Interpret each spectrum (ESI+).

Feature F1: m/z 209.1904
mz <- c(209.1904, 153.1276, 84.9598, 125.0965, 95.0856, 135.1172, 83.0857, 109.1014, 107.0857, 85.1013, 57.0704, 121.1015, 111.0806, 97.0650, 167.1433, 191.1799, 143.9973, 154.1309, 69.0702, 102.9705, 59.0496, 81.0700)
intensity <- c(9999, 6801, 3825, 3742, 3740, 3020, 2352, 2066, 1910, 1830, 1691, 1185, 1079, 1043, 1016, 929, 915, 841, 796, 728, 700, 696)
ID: Composition C14H25O+; not identified further. Retention 4.6 min.
Peaks:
- 209.1904 C14H25O+ precursor
- 191.1799 C14H23+ (H2O lost)
- 167.1433 C11H19O+ (C3H6 lost)
- 153.1276 C10H17O+ (C4H8 lost)
- 135.1172 C10H15+ (C4H10O lost)
- 125.0965 C8H13O+ (C6H12 lost)
- 121.1015 C9H13+ (C5H12O lost)
- 111.0806 C7H11O+ (C7H14 lost)
- 109.1014 C8H13+
- 107.0857 C8H11+
- 97.0650 C6H9O+
- 95.0856 C7H11+
- 85.1013 C6H13+
- 83.0857 C6H11+
- 81.0700 C6H9+
- 69.0702 C5H9+
- 59.0496 C3H7O+
- 57.0704 C4H9+
Ranked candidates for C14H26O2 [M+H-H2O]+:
- 0.30 2,4,7,9-Tetramethyl-5-decyne-4,7-diol, CC(C)CC(C)(O)C#CC(C)(O)CC(C)C
- 0.70 other

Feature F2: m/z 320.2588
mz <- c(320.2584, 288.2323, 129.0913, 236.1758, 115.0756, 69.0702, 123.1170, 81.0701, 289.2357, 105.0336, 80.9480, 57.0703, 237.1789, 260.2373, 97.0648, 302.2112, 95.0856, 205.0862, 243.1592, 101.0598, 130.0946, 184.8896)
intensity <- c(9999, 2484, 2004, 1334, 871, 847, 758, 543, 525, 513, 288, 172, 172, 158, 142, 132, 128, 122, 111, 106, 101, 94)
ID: Composition C20H34NO2+; not identified further. Retention 4.6 min.
Peaks:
- 320.2584 C20H34NO2+ precursor
- 288.2323 C19H30NO+ (CH4O lost)
- 260.2373 C18H30N+ (C2H4O2 lost)
- 129.0913 C7H13O2+
- 123.1170 C9H15+
- 115.0756 C6H11O2+
- 105.0336 C7H5O+
- 101.0598 C5H9O2+
- 97.0648 C6H9O+
- 95.0856 C7H11+
- 81.0701 C6H9+
- 69.0702 C5H9+
- 57.0703 C4H9+

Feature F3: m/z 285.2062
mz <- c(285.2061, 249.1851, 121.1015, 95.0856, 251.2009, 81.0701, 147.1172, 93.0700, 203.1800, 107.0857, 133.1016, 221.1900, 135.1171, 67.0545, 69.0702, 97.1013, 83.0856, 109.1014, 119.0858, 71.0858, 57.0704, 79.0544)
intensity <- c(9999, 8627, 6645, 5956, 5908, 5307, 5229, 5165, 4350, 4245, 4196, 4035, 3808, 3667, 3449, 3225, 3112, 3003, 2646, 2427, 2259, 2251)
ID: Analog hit: Nephromopsic acid | CCCCCCCCCCCCCC1OC(=O)C(C)C1C(=O)O | [M+H]+ | delta -42.0470 | -C3H6. So [M+H]+ of C16H28O4. The link is tentative. Retention 4.9 min.
Peaks:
- 285.2061 C16H29O4+ precursor
- 249.1851 C16H25O2+ (2 H2O lost)
- 221.1900 C15H25O+ (CH2O2 + H2O lost)
- 203.1800 C15H23+ (CH6O4 lost)
- 147.1172 C11H15+
- 135.1171 C10H15+
- 133.1016 C10H13+
- 121.1015 C9H13+
- 119.0858 C9H11+
- 109.1014 C8H13+
- 107.0857 C8H11+
- 97.1013 C7H13+
- 95.0856 C7H11+
- 93.0700 C7H9+
- 83.0856 C6H11+
- 81.0701 C6H9+
- 79.0544 C6H7+
- 71.0858 C5H11+
- 69.0702 C5H9+
- 67.0545 C5H7+
- 57.0704 C4H9+

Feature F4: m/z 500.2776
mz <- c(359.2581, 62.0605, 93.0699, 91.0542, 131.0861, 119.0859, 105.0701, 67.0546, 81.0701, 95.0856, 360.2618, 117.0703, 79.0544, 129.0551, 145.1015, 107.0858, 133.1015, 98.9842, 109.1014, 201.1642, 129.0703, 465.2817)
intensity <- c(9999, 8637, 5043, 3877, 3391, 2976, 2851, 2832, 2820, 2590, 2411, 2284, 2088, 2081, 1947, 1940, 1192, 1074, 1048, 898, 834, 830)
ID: lysophosphatidylethanolamine; LPE 20:5; C25H42NO7P; [M+H]+. The chain is known only by its carbons and double bonds. Retention 4.9 min.
Peaks:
- 359.2581 C23H35O3+
- 201.1642 C15H21+
- 145.1015 C11H13+
- 133.1015 C10H13+
- 131.0861 C10H11+
- 129.0703 C10H9+
- 129.0551 C6H9O3+
- 119.0859 C9H11+
- 117.0703 C9H9+
- 109.1014 C8H13+
- 107.0858 C8H11+
- 105.0701 C8H9+
- 98.9842 H4O4P+
- 95.0856 C7H11+
- 93.0699 C7H9+
- 91.0542 C7H7+
- 81.0701 C6H9+
- 79.0544 C6H7+
- 67.0546 C5H7+
- 62.0605 C2H8NO+

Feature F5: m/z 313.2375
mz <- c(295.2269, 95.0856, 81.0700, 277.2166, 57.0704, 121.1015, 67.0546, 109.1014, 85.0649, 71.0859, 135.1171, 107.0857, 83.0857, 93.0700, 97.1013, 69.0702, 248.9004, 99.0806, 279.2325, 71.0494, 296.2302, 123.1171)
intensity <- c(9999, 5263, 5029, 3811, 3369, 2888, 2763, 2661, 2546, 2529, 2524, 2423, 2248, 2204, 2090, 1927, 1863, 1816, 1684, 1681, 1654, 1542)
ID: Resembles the [M+H-H2O]+ spectrum of FA 18:1;O2 (m/z 297.2424); the precursor differs by +O. That gives C18H33O4+. The link is tentative. Retention 4.9 min.
Peaks:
- 295.2269 C18H31O3+ (H2O lost)
- 277.2166 C18H29O2+ (2 H2O lost)
- 135.1171 C10H15+
- 123.1171 C9H15+
- 121.1015 C9H13+
- 109.1014 C8H13+
- 107.0857 C8H11+
- 99.0806 C6H11O+
- 97.1013 C7H13+
- 95.0856 C7H11+
- 93.0700 C7H9+
- 85.0649 C5H9O+
- 83.0857 C6H11+
- 81.0700 C6H9+
- 71.0859 C5H11+
- 71.0494 C4H7O+
- 69.0702 C5H9+
- 67.0546 C5H7+
- 57.0704 C4H9+

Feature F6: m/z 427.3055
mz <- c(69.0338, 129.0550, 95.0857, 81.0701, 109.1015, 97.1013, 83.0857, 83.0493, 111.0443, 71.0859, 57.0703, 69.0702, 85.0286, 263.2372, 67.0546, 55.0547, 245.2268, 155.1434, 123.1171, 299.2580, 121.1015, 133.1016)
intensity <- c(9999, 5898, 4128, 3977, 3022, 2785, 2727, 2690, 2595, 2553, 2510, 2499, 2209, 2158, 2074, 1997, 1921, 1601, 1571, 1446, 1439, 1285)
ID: Composition C24H43O6+; not identified further. Likely class: Fatty Acyls. Retention 5.1 min.
Peaks:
- 299.2580 C18H35O3+
- 263.2372 C18H31O+
- 245.2268 C18H29+
- 155.1434 C10H19O+
- 133.1016 C10H13+
- 129.0550 C6H9O3+
- 123.1171 C9H15+
- 121.1015 C9H13+
- 111.0443 C6H7O2+
- 109.1015 C8H13+
- 97.1013 C7H13+
- 95.0857 C7H11+
- 85.0286 C4H5O2+
- 83.0857 C6H11+
- 83.0493 C5H7O+
- 81.0701 C6H9+
- 71.0859 C5H11+
- 69.0702 C5H9+
- 69.0338 C4H5O+
- 67.0546 C5H7+
- 57.0703 C4H9+
- 55.0547 C4H7+

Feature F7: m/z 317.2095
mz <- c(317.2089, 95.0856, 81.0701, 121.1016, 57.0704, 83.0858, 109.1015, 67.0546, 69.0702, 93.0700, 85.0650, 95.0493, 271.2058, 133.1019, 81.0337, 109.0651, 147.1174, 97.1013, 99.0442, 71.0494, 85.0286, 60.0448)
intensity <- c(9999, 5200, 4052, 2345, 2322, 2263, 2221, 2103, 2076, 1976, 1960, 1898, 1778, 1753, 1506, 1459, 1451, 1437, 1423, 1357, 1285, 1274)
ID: Composition C18H30NaO3+; not identified further. Another ion of the same compound would help confirm this. Retention 5.1 min.
Peaks:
- 317.2089 C18H30NaO3+ precursor
- 147.1174 C11H15+
- 133.1019 C10H13+
- 121.1016 C9H13+
- 109.1015 C8H13+
- 109.0651 C7H9O+
- 99.0442 C5H7O2+
- 97.1013 C7H13+
- 95.0856 C7H11+
- 95.0493 C6H7O+
- 93.0700 C7H9+
- 85.0650 C5H9O+
- 85.0286 C4H5O2+
- 83.0858 C6H11+
- 81.0701 C6H9+
- 81.0337 C5H5O+
- 71.0494 C4H7O+
- 69.0702 C5H9+
- 67.0546 C5H7+
- 57.0704 C4H9+

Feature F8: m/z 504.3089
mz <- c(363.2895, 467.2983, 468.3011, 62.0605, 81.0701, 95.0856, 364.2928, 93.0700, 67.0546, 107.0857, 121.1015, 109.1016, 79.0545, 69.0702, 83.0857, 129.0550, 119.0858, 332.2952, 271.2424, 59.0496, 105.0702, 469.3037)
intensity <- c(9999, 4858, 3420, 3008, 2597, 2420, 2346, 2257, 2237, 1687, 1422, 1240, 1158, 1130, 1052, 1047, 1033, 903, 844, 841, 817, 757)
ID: Lipid: LPE 20:3 (C25H46NO7P, [M+H]+). Retention 5.1 min.
Peaks:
- 363.2895 C23H39O3+
- 332.2952 C22H38NO+
- 271.2424 C20H31+
- 129.0550 C6H9O3+
- 121.1015 C9H13+
- 119.0858 C9H11+
- 109.1016 C8H13+
- 107.0857 C8H11+
- 105.0702 C8H9+
- 95.0856 C7H11+
- 93.0700 C7H9+
- 83.0857 C6H11+
- 81.0701 C6H9+
- 79.0545 C6H7+
- 69.0702 C5H9+
- 67.0546 C5H7+
- 62.0605 C2H8NO+
- 59.0496 C3H7O+

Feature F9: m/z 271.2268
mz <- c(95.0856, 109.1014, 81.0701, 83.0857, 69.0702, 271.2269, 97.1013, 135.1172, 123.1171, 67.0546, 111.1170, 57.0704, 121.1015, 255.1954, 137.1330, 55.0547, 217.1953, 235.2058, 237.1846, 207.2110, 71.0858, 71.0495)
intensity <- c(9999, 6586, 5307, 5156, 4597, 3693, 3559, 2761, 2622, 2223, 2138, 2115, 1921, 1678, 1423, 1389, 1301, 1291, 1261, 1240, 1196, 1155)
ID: Composition C16H31O3+; not identified further. Likely class: Fatty Acyls. Retention 5.2 min.
Peaks:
- 271.2269 C16H31O3+ precursor
- 255.1954 C15H27O3+ (CH4 lost)
- 237.1846 C15H25O2+ (CH6O lost)
- 235.2058 C16H27O+ (2 H2O lost)
- 217.1953 C16H25+ (3 H2O lost)
- 207.2110 C15H27+ (CH2O2 + H2O lost)
- 137.1330 C10H17+
- 135.1172 C10H15+
- 123.1171 C9H15+
- 121.1015 C9H13+
- 111.1170 C8H15+
- 109.1014 C8H13+
- 97.1013 C7H13+
- 95.0856 C7H11+
- 83.0857 C6H11+
- 81.0701 C6H9+
- 71.0858 C5H11+
- 71.0495 C4H7O+
- 69.0702 C5H9+
- 67.0546 C5H7+
- 57.0704 C4H9+
- 55.0547 C4H7+

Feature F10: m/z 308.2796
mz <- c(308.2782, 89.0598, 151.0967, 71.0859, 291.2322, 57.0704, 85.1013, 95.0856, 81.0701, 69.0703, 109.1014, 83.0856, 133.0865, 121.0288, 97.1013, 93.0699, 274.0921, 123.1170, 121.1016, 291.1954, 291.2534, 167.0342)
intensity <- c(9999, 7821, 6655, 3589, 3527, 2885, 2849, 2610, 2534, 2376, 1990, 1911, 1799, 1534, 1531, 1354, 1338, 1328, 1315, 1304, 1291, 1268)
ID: C16H38NO4+; most likely C16H34O4 as [M+NH4]+. No structure assigned. Retention 5.2 min.
Peaks:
- 308.2782 C16H38NO4+ precursor
- 291.2534 C16H35O4+ (NH3 lost)
- 151.0967 C6H15O4+
- 123.1170 C9H15+
- 121.1016 C9H13+
- 109.1014 C8H13+
- 97.1013 C7H13+
- 95.0856 C7H11+
- 93.0699 C7H9+
- 85.1013 C6H13+
- 83.0856 C6H11+
- 81.0701 C6H9+
- 71.0859 C5H11+
- 69.0703 C5H9+
- 57.0704 C4H9+
Ranked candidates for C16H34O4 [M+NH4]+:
- 0.38 2-[2-(2-decoxyethoxy)ethoxy]ethanol, CCCCCCCCCCOCCOCCOCCO
- 0.04 2-[2-[2-(7-methylnonoxy)ethoxy]ethoxy]ethanol, CCC(C)CCCCCCOCCOCCOCCO
- 0.04 2-[2-[2-(8-methylnonoxy)ethoxy]ethoxy]ethanol, CC(C)CCCCCCCOCCOCCOCCO
- 0.03 2-[2-[2-(3-methylnonoxy)ethoxy]ethoxy]ethanol, CCCCCCC(C)CCOCCOCCOCCO
- 0.51 other

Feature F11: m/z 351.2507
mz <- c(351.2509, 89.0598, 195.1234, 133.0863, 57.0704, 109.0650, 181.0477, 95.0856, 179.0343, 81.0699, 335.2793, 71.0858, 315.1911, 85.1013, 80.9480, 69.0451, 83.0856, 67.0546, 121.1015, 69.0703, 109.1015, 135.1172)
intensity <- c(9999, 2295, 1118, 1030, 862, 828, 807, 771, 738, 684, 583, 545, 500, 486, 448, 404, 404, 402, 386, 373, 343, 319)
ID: C19H36NaO4+; most likely C19H36O4 as [M+Na]+. No structure assigned. Retention 5.2 min.
Peaks:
- 351.2509 C19H36NaO4+ precursor
- 181.0477 C7H10NaO4+
- 135.1172 C10H15+
- 121.1015 C9H13+
- 109.1015 C8H13+
- 109.0650 C7H9O+
- 95.0856 C7H11+
- 85.1013 C6H13+
- 83.0856 C6H11+
- 81.0699 C6H9+
- 71.0858 C5H11+
- 69.0703 C5H9+
- 67.0546 C5H7+
- 57.0704 C4H9+

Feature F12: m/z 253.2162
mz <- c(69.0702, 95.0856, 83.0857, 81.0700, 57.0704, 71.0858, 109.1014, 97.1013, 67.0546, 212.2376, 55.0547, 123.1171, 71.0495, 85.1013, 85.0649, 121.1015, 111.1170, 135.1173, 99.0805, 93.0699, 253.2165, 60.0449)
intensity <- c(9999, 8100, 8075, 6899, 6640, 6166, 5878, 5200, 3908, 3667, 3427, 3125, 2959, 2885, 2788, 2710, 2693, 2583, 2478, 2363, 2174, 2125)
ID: Composition C16H29O2+; not identified further. Retention 5.2 min.
Peaks:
- 253.2165 C16H29O2+ precursor
- 135.1173 C10H15+
- 123.1171 C9H15+
- 121.1015 C9H13+
- 111.1170 C8H15+
- 109.1014 C8H13+
- 99.0805 C6H11O+
- 97.1013 C7H13+
- 95.0856 C7H11+
- 93.0699 C7H9+
- 85.1013 C6H13+
- 85.0649 C5H9O+
- 83.0857 C6H11+
- 81.0700 C6H9+
- 71.0858 C5H11+
- 71.0495 C4H7O+
- 69.0702 C5H9+
- 67.0546 C5H7+
- 57.0704 C4H9+
- 55.0547 C4H7+

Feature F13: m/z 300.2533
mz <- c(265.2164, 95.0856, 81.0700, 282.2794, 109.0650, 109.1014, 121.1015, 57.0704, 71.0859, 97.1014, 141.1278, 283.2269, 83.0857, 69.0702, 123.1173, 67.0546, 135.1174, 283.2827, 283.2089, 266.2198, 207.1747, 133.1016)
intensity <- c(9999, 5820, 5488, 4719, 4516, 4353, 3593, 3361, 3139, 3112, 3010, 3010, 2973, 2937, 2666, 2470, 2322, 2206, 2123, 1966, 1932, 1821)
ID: Best ion formula, uncertain: C17H34NO3+. Retention 5.2 min.
Peaks:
- 283.2269 C17H31O3+ (NH3 lost)
- 265.2164 C17H29O2+ (H2O + NH3 lost)
- 207.1747 C14H23O+ (C3H11NO2 lost)
- 141.1278 C9H17O+
- 135.1174 C10H15+
- 133.1016 C10H13+
- 123.1173 C9H15+
- 121.1015 C9H13+
- 109.1014 C8H13+
- 109.0650 C7H9O+
- 97.1014 C7H13+
- 95.0856 C7H11+
- 83.0857 C6H11+
- 81.0700 C6H9+
- 71.0859 C5H11+
- 69.0702 C5H9+
- 67.0546 C5H7+
- 57.0704 C4H9+

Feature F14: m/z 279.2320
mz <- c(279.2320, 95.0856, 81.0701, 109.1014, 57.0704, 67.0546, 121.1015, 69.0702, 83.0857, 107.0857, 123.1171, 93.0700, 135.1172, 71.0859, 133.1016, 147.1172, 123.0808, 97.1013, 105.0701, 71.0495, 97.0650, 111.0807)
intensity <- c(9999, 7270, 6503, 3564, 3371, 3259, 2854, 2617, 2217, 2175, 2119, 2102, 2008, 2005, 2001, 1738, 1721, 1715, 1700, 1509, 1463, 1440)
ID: Composition C18H31O2+; not identified further. Likely class: Fatty Acyls. Retention 5.2 min.
Peaks:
- 279.2320 C18H31O2+ precursor
- 147.1172 C11H15+
- 135.1172 C10H15+
- 133.1016 C10H13+
- 123.1171 C9H15+
- 123.0808 C8H11O+
- 121.1015 C9H13+
- 111.0807 C7H11O+
- 109.1014 C8H13+
- 107.0857 C8H11+
- 105.0701 C8H9+
- 97.1013 C7H13+
- 97.0650 C6H9O+
- 95.0856 C7H11+
- 93.0700 C7H9+
- 83.0857 C6H11+
- 81.0701 C6H9+
- 71.0859 C5H11+
- 71.0495 C4H7O+
- 69.0702 C5H9+
- 67.0546 C5H7+
- 57.0704 C4H9+

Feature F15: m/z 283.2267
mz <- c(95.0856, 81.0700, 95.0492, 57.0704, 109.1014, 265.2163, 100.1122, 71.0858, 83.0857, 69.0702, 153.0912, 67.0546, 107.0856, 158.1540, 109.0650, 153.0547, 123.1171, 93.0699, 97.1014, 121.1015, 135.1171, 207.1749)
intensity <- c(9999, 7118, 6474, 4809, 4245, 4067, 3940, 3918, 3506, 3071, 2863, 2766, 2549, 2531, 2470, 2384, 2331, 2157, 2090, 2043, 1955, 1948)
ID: Composition C17H31O3+; not identified further. Possibly an in-source product of F13. Retention 5.3 min.
Peaks:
- 265.2163 C17H29O2+ (H2O lost)
- 207.1749 C14H23O+ (C3H8O2 lost)
- 153.0912 C9H13O2+
- 135.1171 C10H15+
- 123.1171 C9H15+
- 121.1015 C9H13+
- 109.1014 C8H13+
- 109.0650 C7H9O+
- 107.0856 C8H11+
- 97.1014 C7H13+
- 95.0856 C7H11+
- 95.0492 C6H7O+
- 93.0699 C7H9+
- 83.0857 C6H11+
- 81.0700 C6H9+
- 71.0858 C5H11+
- 69.0702 C5H9+
- 67.0546 C5H7+
- 57.0704 C4H9+

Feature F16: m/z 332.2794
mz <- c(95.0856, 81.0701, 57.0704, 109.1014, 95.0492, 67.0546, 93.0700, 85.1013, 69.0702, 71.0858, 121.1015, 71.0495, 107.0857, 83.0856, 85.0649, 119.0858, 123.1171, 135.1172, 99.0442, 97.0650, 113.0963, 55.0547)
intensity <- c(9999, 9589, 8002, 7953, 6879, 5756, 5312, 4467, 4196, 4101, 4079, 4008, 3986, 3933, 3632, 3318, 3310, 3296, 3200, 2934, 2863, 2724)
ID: C18H38NO4+; most likely C18H34O4 as [M+NH4]+. No structure assigned. Retention 5.3 min.
Peaks:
- 135.1172 C10H15+
- 123.1171 C9H15+
- 121.1015 C9H13+
- 119.0858 C9H11+
- 113.0963 C7H13O+
- 109.1014 C8H13+
- 107.0857 C8H11+
- 99.0442 C5H7O2+
- 97.0650 C6H9O+
- 95.0856 C7H11+
- 95.0492 C6H7O+
- 93.0700 C7H9+
- 85.1013 C6H13+
- 85.0649 C5H9O+
- 83.0856 C6H11+
- 81.0701 C6H9+
- 71.0858 C5H11+
- 71.0495 C4H7O+
- 69.0702 C5H9+
- 67.0546 C5H7+
- 57.0704 C4H9+
- 55.0547 C4H7+

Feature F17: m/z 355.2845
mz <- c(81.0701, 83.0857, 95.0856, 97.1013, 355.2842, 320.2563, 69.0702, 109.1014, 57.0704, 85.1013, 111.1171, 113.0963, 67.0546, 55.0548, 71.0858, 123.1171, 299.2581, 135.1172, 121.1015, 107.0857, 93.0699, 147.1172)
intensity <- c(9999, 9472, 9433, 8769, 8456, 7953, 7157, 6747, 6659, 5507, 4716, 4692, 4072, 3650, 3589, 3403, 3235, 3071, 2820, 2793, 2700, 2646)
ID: Composition C21H39O4+; not identified further. Retention 5.3 min.
Peaks:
- 355.2842 C21H39O4+ precursor
- 299.2581 C18H35O3+ (C3H4O lost)
- 147.1172 C11H15+
- 135.1172 C10H15+
- 123.1171 C9H15+
- 121.1015 C9H13+
- 113.0963 C7H13O+
- 111.1171 C8H15+
- 109.1014 C8H13+
- 107.0857 C8H11+
- 97.1013 C7H13+
- 95.0856 C7H11+
- 93.0699 C7H9+
- 85.1013 C6H13+
- 83.0857 C6H11+
- 81.0701 C6H9+
- 71.0858 C5H11+
- 69.0702 C5H9+
- 67.0546 C5H7+
- 57.0704 C4H9+
- 55.0548 C4H7+

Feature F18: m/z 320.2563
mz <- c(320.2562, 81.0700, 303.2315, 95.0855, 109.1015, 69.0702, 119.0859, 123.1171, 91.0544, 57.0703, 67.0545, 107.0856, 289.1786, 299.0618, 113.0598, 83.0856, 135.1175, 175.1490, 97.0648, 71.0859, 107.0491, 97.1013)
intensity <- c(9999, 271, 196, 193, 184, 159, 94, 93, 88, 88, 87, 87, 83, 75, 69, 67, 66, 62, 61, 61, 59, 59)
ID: Composition C18H35NNaO2+; not identified further. Another ion of the same compound would help confirm this. Retention 5.3 min.
Peaks:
- 320.2562 C18H35NNaO2+ precursor
- 175.1490 C13H19+
- 135.1175 C10H15+
- 123.1171 C9H15+
- 119.0859 C9H11+
- 113.0598 C6H9O2+
- 109.1015 C8H13+
- 107.0856 C8H11+
- 107.0491 C7H7O+
- 97.1013 C7H13+
- 97.0648 C6H9O+
- 95.0855 C7H11+
- 91.0544 C7H7+
- 83.0856 C6H11+
- 81.0700 C6H9+
- 71.0859 C5H11+
- 69.0702 C5H9+
- 67.0545 C5H7+
- 57.0703 C4H9+

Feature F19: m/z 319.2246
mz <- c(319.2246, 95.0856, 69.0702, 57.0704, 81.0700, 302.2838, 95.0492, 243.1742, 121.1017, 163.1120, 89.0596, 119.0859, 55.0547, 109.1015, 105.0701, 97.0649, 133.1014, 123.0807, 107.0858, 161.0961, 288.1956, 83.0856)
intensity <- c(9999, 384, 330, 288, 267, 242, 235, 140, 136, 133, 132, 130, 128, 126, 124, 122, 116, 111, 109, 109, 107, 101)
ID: Composition C18H32NaO3+; not identified further. Another ion of the same compound would help confirm this. Retention 5.3 min.
Peaks:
- 319.2246 C18H32NaO3+ precursor
- 163.1120 C11H15O+
- 161.0961 C11H13O+
- 133.1014 C10H13+
- 123.0807 C8H11O+
- 121.1017 C9H13+
- 119.0859 C9H11+
- 109.1015 C8H13+
- 107.0858 C8H11+
- 105.0701 C8H9+
- 97.0649 C6H9O+
- 95.0856 C7H11+
- 95.0492 C6H7O+
- 83.0856 C6H11+
- 81.0700 C6H9+
- 69.0702 C5H9+
- 57.0704 C4H9+
- 55.0547 C4H7+

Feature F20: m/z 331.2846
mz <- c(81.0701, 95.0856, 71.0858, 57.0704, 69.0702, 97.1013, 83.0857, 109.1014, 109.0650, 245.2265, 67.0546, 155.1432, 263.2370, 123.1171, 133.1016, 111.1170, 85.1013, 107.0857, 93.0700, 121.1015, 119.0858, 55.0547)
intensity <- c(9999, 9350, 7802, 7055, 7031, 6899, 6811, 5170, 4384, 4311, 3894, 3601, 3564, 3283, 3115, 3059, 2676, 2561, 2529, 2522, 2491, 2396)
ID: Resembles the [M+CH3OH+H]+ spectrum of Nephromopsic acid (CCCCCCCCCCCCCC1OC(=O)C(C)C1C(=O)O, m/z 359.2792); the precursor differs by -CO. Ion C19H39O4+, neutral C18H34O3. The scaffold is a hypothesis. Retention 5.4 min.
Peaks:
- 263.2370 C18H31O+ (CH8O3 lost)
- 245.2265 C18H29+ (CH10O4 lost)
- 133.1016 C10H13+
- 123.1171 C9H15+
- 121.1015 C9H13+
- 119.0858 C9H11+
- 111.1170 C8H15+
- 109.1014 C8H13+
- 109.0650 C7H9O+
- 107.0857 C8H11+
- 97.1013 C7H13+
- 95.0856 C7H11+
- 93.0700 C7H9+
- 83.0857 C6H11+
- 81.0701 C6H9+
- 71.0858 C5H11+
- 69.0702 C5H9+
- 67.0546 C5H7+
- 57.0704 C4H9+
- 55.0547 C4H7+

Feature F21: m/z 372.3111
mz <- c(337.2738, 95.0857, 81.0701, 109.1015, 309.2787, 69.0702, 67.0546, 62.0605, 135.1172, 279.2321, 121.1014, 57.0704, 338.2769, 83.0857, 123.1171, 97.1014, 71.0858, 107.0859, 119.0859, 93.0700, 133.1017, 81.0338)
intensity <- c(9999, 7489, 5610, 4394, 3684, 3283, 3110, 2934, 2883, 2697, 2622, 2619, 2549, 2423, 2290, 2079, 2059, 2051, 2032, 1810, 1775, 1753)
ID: Composition C21H42NO4+; not identified further. Retention 5.4 min.
Peaks:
- 337.2738 C21H37O3+ (H2O + NH3 lost)
- 309.2787 C20H37O2+ (CH5NO2 lost)
- 279.2321 C18H31O2+ (C3H11NO2 lost)
- 135.1172 C10H15+
- 133.1017 C10H13+
- 123.1171 C9H15+
- 121.1014 C9H13+
- 119.0859 C9H11+
- 109.1015 C8H13+
- 107.0859 C8H11+
- 97.1014 C7H13+
- 95.0857 C7H11+
- 93.0700 C7H9+
- 83.0857 C6H11+
- 81.0701 C6H9+
- 81.0338 C5H5O+
- 71.0858 C5H11+
- 69.0702 C5H9+
- 67.0546 C5H7+
- 57.0704 C4H9+

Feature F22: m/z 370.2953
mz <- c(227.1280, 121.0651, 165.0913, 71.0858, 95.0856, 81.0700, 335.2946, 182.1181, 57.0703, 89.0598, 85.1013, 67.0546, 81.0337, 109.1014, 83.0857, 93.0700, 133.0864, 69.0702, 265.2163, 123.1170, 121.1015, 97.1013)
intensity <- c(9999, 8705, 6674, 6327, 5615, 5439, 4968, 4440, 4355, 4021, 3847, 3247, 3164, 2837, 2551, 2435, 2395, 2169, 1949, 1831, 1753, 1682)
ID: Composition C21H40NO4+; not identified further. Retention 5.4 min.
Peaks:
- 265.2163 C17H29O2+
- 227.1280 C12H19O4+
- 182.1181 C10H16NO2+
- 165.0913 C10H13O2+
- 123.1170 C9H15+
- 121.1015 C9H13+
- 121.0651 C8H9O+
- 109.1014 C8H13+
- 97.1013 C7H13+
- 95.0856 C7H11+
- 93.0700 C7H9+
- 85.1013 C6H13+
- 83.0857 C6H11+
- 81.0700 C6H9+
- 81.0337 C5H5O+
- 71.0858 C5H11+
- 69.0702 C5H9+
- 67.0546 C5H7+
- 57.0703 C4H9+

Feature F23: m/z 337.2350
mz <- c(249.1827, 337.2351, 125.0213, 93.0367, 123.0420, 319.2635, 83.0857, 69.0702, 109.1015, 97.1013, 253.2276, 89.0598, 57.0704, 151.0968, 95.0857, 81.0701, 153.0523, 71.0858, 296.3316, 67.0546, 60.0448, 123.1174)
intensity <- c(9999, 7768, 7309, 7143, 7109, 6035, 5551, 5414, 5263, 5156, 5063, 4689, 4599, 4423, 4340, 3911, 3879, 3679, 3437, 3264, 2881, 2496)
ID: Composition C18H34NaO4+; not identified further. Another ion of the same compound would help confirm this. Retention 5.4 min.
Peaks:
- 337.2351 C18H34NaO4+ precursor
- 249.1827 C14H26NaO2+ (C4H8O2 lost)
- 153.0523 C6H10NaO3+
- 151.0968 C6H15O4+
- 125.0213 C4H6NaO3+
- 123.1174 C9H15+
- 123.0420 C5H8NaO2+
- 109.1015 C8H13+
- 97.1013 C7H13+
- 95.0857 C7H11+
- 83.0857 C6H11+
- 81.0701 C6H9+
- 71.0858 C5H11+
- 69.0702 C5H9+
- 67.0546 C5H7+
- 57.0704 C4H9+

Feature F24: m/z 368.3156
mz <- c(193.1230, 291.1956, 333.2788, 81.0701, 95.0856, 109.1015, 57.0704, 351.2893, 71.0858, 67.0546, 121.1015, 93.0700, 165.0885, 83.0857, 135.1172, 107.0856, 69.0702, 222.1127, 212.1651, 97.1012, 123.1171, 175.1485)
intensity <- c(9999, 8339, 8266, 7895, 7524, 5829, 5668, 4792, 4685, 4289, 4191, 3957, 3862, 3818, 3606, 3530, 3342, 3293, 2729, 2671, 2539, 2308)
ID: Composition C22H42NO3+; not identified further. Retention 5.4 min.
Peaks:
- 351.2893 C22H39O3+ (NH3 lost)
- 333.2788 C22H37O2+ (H2O + NH3 lost)
- 212.1651 C12H22NO2+
- 193.1230 C12H17O2+
- 175.1485 C13H19+
- 135.1172 C10H15+
- 123.1171 C9H15+
- 121.1015 C9H13+
- 109.1015 C8H13+
- 107.0856 C8H11+
- 97.1012 C7H13+
- 95.0856 C7H11+
- 93.0700 C7H9+
- 83.0857 C6H11+
- 81.0701 C6H9+
- 71.0858 C5H11+
- 69.0702 C5H9+
- 67.0546 C5H7+
- 57.0704 C4H9+

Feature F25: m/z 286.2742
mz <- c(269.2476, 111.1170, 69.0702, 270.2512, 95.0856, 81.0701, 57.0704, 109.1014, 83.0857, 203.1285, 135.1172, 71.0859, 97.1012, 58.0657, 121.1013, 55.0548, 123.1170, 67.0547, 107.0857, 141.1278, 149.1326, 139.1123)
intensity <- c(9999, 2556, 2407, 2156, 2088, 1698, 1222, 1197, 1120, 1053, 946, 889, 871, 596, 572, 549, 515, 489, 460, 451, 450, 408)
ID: Composition C17H36NO2+; not identified further. Retention 5.5 min.
Peaks:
- 269.2476 C17H33O2+ (NH3 lost)
- 149.1326 C11H17+
- 141.1278 C9H17O+
- 139.1123 C9H15O+
- 135.1172 C10H15+
- 123.1170 C9H15+
- 121.1013 C9H13+
- 111.1170 C8H15+
- 109.1014 C8H13+
- 107.0857 C8H11+
- 97.1012 C7H13+
- 95.0856 C7H11+
- 83.0857 C6H11+
- 81.0701 C6H9+
- 71.0859 C5H11+
- 69.0702 C5H9+
- 67.0547 C5H7+
- 57.0704 C4H9+
- 55.0548 C4H7+

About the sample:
Species: Mus musculus
Mass spectrometer: Q Exactive
Time: 10 weeks
Material: blood plasma
Data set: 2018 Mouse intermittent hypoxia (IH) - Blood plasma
Tags: intermittent hypoxia, Blood plasma
